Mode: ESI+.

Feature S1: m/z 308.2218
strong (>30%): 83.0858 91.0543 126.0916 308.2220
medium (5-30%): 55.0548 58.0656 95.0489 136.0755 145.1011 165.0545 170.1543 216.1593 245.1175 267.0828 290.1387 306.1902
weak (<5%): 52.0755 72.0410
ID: Ion formula C18H30NO3+; adduct and structure open. (p = 0.97). Eluted at 173 s.
Possible structures for C18H29NO3 [M+H]+ (probability): CCCCCCCCCNC(Cc1ccc(O)cc1)C(=O)O: 0.06 | CCCCCCCC(C)NC(Cc1ccc(O)cc1)C(=O)O: 0.04 | other: 0.90
Annotated peaks: 308.2220 C18H30NO3+ precursor | 216.1593 C11H22NO3+ (loss of C7H8) | 170.1543 C10H20NO+ | 165.0545 C9H9O3+ | 145.1011 C11H13+ | 136.0755 C8H10NO+ | 126.0916 C7H12NO+ | 95.0489 C6H7O+ | 91.0543 C7H7+ | 83.0858 C6H11+ | 58.0656 C3H8N+ | 55.0548 C4H7+

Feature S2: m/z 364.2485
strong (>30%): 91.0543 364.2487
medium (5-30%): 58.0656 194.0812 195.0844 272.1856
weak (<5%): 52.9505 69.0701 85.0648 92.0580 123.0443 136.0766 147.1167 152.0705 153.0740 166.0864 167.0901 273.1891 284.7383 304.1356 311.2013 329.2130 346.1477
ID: Ion formula C21H34NO4+; adduct and structure open. (p = 0.92). Eluted at 174 s.
Annotated peaks: 364.2487 C21H34NO4+ precursor | 272.1856 C14H26NO4+ (loss of C7H8) | 194.0812 C10H12NO3+ | 166.0864 C9H12NO2+ | 152.0705 C8H10NO2+ | 91.0543 C7H7+ | 58.0656 C3H8N+

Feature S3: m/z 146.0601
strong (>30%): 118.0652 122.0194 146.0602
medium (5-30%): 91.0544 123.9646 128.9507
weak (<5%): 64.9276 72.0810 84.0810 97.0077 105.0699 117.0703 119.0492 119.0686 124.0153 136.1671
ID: Ion formula C9H8NO+; adduct and structure open. (p = 1.00). Eluted at 179 s.
Annotated peaks: 146.0602 C9H8NO+ precursor | 118.0652 C8H8N+ (loss of CO) | 91.0544 C7H7+ (loss of C2HNO)

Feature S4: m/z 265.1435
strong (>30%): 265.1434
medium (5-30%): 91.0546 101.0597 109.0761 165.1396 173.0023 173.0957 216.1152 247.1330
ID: Ion formula C15H21O4+; adduct and structure open. (p = 0.99). Eluted at 185 s.
Possible structures for C15H20O4 [M+H]+ (probability): Gamma-CEHC, Cc1c(O)cc2c(c1C)OC(C)(CCC(=O)O)CC2: 0.11 | other: 0.89
Annotated peaks: 265.1434 C15H21O4+ precursor | 247.1330 C15H19O3+ (loss of H2O) | 216.1152 C14H16O2+• | 173.0957 C12H13O+ (loss of C3H8O3) | 101.0597 C5H9O2+ | 91.0546 C7H7+

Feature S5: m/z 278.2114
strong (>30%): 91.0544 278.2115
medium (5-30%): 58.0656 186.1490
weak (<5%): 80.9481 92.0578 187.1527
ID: Ion C17H28NO2+, likely [M]+ of C17H28NO2; structure open. (p = 0.91). Eluted at 186 s.
Possible structures for C17H28NO2 [M]+ (probability): C[N+](C)(CCCCCCCC(=O)O)Cc1ccccc1 (in silico): 0.24 | other: 0.76
Annotated peaks: 278.2115 C17H28NO2+ precursor | 186.1490 C10H20NO2+ (loss of C7H8) | 91.0544 C7H7+ | 58.0656 C3H8N+

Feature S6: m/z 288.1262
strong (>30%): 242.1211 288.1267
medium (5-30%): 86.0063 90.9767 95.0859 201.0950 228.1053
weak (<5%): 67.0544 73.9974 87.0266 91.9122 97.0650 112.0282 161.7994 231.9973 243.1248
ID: Ion formula C13H22NO4S+; adduct and structure open. (p = 0.91). Eluted at 187 s.
Annotated peaks: 288.1267 C13H22NO4S+ precursor | 242.1211 C12H20NO2S+ (loss of CH2O2) | 228.1053 C11H18NO2S+ (loss of C2H4O2) | 201.0950 C10H17O2S+ (loss of C3H5NO2) | 95.0859 C7H11+ | 86.0063 C3H4NS+

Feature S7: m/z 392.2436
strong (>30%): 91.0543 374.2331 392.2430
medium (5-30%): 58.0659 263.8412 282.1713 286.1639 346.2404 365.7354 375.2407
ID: Ion formula C22H34NO5+; adduct and structure open. (p = 0.99). Eluted at 190 s.
Annotated peaks: 392.2430 C22H34NO5+ precursor | 375.2407 C22H33NO4+• | 374.2331 C22H32NO4+ (loss of H2O) | 282.1713 C15H24NO4+ | 91.0543 C7H7+ | 58.0659 C3H8N+

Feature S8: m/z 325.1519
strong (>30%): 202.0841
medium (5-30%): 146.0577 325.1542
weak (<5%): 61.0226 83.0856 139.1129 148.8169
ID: Ion formula C17H22N2NaO3+; adduct and structure open. (p = 0.93). Eluted at 191 s.
Annotated peaks: 325.1542 C17H22N2NaO3+ precursor | 202.0841 C10H13NNaO2+ | 146.0577 C7H9NNaO+

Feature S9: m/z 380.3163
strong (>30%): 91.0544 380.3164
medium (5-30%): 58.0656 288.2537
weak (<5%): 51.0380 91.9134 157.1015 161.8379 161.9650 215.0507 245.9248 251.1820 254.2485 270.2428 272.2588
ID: Ion formula C23H42NO3+; adduct and structure open. (p = 1.00). Eluted at 192 s.
Annotated peaks: 380.3164 C23H42NO3+ precursor | 288.2537 C16H34NO3+ (loss of C7H8) | 272.2588 C16H34NO2+ | 270.2428 C16H32NO2+ | 254.2485 C16H32NO+ | 157.1015 C12H13+ | 91.0544 C7H7+ | 58.0656 C3H8N+

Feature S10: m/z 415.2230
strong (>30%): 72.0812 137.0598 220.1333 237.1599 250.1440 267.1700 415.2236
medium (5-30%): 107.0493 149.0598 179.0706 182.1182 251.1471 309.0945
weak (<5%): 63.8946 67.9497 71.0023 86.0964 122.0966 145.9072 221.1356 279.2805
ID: Ion C23H31N2O5+, likely [M+H]+ of C23H30N2O5; structure open. (p = 0.99). Eluted at 199 s.
Possible structures for C23H30N2O5 [M+H]+ (probability): COc1cc(CCC(=O)NCCCCNC(=O)CCc2ccc(O)cc2)ccc1O (in silico): 0.21 | other: 0.79
Annotated peaks: 415.2236 C23H31N2O5+ precursor | 267.1700 C14H23N2O3+ | 250.1440 C14H20NO3+ | 237.1599 C13H21N2O2+ | 220.1333 C13H18NO2+ | 182.1182 C10H16NO2+ | 179.0706 C10H11O3+ | 149.0598 C9H9O2+ | 137.0598 C8H9O2+ | 122.0966 C8H12N+ | 107.0493 C7H7O+ | 72.0812 C4H10N+

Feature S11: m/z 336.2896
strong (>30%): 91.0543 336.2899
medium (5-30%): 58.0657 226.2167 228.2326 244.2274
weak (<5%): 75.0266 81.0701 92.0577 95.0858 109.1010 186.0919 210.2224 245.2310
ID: Ion C21H38NO2+, likely [M]+ of C21H38NO2; structure open. (p = 0.94). Eluted at 201 s.
Possible structures for C21H38NO2 [M]+ (probability): C[N+](C)(CCCCCCCCCCC(O)CO)Cc1ccccc1 (in silico): 0.18 | other: 0.82
Annotated peaks: 336.2899 C21H38NO2+ precursor | 244.2274 C14H30NO2+ (loss of C7H8) | 228.2326 C14H30NO+ | 226.2167 C14H28NO+ | 210.2224 C14H28N+ | 91.0543 C7H7+ | 58.0657 C3H8N+

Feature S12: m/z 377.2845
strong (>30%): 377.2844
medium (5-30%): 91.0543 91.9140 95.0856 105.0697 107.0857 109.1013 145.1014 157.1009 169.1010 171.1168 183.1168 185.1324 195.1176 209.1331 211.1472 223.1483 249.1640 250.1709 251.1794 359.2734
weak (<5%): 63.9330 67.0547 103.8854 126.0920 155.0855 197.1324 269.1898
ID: Ion formula C27H37O+; adduct and structure open. Class: Steroids and steroid derivatives. (p = 0.92). Eluted at 204 s.
Annotated peaks: 377.2844 C27H37O+ precursor | 359.2734 C27H35+ (loss of H2O) | 269.1898 C19H25O+ | 251.1794 C19H23+ | 250.1709 C19H22+• | 249.1640 C19H21+ | 223.1483 C17H19+ | 209.1331 C16H17+ | 197.1324 C15H17+ | 195.1176 C15H15+ | 185.1324 C14H17+ | 183.1168 C14H15+ | 171.1168 C13H15+ | 169.1010 C13H13+ | 157.1009 C12H13+ | 155.0855 C12H11+ | 145.1014 C11H13+ | 109.1013 C8H13+ | 107.0857 C8H11+ | 105.0697 C8H9+ | 95.0856 C7H11+ | 91.0543 C7H7+ | 67.0547 C5H7+

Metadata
Organism: Rattus norvegicus
Mass spectrometer: Q Exactive
Study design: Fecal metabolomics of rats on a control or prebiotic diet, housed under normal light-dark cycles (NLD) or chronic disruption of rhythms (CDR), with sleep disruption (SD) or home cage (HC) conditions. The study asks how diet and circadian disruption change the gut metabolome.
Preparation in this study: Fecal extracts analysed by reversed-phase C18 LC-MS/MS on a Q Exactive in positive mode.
Treatment: prebiotic diet
Material: feces
Setting: normal light-dark cycle
Data set: ONR Primary - Rat - fecal
Tags: ONR, Stool, metabolomics, sleep, GNPS
